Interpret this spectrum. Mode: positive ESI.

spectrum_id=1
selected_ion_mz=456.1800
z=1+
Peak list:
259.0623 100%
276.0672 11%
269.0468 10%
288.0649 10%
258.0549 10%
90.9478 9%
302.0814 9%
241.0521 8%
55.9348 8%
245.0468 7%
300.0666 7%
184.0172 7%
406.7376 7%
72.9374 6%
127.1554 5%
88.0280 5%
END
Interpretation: No confident match or formula. RT = 5.4 min

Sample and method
Source: Mus musculus
Instrument: Q Exactive
Sample metadata: method: C18 reverse phase, positive ESI, Q Exactive; extract: methanol-water (1:1); sex: female; material: ovary
Study: ABX 3D Mouse Plates 17-21
